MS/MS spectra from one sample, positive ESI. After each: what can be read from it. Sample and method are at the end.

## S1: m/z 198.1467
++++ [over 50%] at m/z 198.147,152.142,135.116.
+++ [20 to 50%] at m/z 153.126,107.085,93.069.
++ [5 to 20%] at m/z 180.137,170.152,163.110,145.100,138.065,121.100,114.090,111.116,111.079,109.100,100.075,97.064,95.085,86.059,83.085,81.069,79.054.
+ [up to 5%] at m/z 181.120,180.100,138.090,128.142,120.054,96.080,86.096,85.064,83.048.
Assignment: Composition C11H20NO2+; not identified further. Estimated probability 1.00. tR 165 s.

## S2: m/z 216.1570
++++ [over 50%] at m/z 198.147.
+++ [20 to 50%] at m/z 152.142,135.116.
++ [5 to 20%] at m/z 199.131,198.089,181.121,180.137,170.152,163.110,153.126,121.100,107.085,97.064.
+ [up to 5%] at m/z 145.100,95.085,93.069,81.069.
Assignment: C11H22NO3+; most likely C11H21NO3 as [M+H]+. No structure assigned. Estimated probability 0.99. tR 166 s.
Candidates for C11H21NO3 [M+H]+, with the chance of each: 11-amino-11-oxoundecanoic acid, NC(=O)CCCCCCCCCC(=O)O (in silico), p=19%; 11-amino-2-oxoundecanoic acid, NCCCCCCCCCC(=O)C(=O)O, p=3%; not listed, p=78%

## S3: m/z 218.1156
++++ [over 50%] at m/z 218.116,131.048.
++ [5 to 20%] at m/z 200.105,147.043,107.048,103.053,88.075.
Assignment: C13H16NO2+; most likely C13H15NO2 as [M+H]+. No structure assigned. Estimated probability 0.74. tR 156 s.
Candidates for C13H15NO2 [M+H]+, with the chance of each: 1-morpholin-4-yl-3-phenylprop-2-en-1-one, O=C(C=Cc1ccccc1)N1CCOCC1, p=45%; not listed, p=55%

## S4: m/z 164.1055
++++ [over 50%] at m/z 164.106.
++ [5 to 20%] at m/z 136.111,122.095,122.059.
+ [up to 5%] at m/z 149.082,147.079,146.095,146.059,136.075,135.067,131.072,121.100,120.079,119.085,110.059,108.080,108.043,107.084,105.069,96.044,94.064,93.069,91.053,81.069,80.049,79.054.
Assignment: C10H14NO+; most likely C10H13NO as [M+H]+. No structure assigned. Estimated probability 0.75. tR 174 s.

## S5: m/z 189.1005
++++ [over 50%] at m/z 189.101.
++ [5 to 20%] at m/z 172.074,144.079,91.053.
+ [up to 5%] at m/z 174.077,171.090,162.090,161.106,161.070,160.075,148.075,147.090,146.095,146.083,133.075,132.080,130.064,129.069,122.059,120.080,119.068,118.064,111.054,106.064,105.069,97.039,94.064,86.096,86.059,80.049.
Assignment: Composition C11H13N2O+; not identified further. Estimated probability 0.99. tR 163 s.

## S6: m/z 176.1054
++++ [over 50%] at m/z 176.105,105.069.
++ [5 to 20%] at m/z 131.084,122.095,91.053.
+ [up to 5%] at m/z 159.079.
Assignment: [M+H]+, C11H13NO, c1cccc(CCNC(=O)C=C)c1, C3 1 N-Acyl 2-phenylethylamine [level 2]. tR 166 s.

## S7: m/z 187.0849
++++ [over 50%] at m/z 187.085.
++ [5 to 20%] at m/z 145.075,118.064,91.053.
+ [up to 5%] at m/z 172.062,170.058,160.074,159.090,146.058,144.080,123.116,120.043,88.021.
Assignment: Composition C11H11N2O+; not identified further. Estimated probability 1.00. tR 170 s.

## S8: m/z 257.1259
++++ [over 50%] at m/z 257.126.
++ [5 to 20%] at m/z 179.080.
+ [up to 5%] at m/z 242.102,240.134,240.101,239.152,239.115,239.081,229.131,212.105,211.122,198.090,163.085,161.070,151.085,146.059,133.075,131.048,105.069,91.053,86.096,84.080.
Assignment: Composition C15H17N2O2+; not identified further. Estimated probability 1.00. tR 153 s.

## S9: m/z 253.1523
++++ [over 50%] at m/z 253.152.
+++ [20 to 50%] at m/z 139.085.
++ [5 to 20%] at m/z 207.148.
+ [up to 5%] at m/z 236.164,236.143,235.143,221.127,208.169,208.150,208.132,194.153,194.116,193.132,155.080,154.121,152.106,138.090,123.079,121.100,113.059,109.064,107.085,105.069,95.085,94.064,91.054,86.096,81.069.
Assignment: Composition C13H21N2O3+; not identified further. Estimated probability 0.98. tR 173 s.

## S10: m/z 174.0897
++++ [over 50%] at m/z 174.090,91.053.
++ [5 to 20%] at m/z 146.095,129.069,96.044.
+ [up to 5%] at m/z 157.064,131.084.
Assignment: C11H12NO+; most likely C11H11NO as [M+H]+. No structure assigned. Estimated probability 0.93. tR 161 s.

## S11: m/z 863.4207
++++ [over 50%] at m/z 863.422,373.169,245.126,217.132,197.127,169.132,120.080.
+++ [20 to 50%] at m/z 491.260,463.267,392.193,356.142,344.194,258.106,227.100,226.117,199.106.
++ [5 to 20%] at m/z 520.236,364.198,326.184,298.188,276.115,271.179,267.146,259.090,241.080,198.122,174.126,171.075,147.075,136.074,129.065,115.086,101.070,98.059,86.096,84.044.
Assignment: C43H59N8O11+; most likely C43H58N8O11 as [M+H]+. No structure assigned. Class: Peptidomimetics. Estimated probability 0.97. tR 156 s.

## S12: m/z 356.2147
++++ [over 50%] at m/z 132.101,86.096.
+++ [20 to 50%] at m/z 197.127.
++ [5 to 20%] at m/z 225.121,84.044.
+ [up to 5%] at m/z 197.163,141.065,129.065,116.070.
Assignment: Composition C17H30N3O5+; not identified further. Estimated probability 1.00. tR 157 s.

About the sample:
Species: Homo sapiens
Instrument: Q Exactive
Clinical group: no disease reported
Material: tooth powder
Extract: methanol-water (1:1)
Method: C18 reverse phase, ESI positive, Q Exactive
Project: phase2 1000 teeth
Keywords: Teeth, Stains
MassIVE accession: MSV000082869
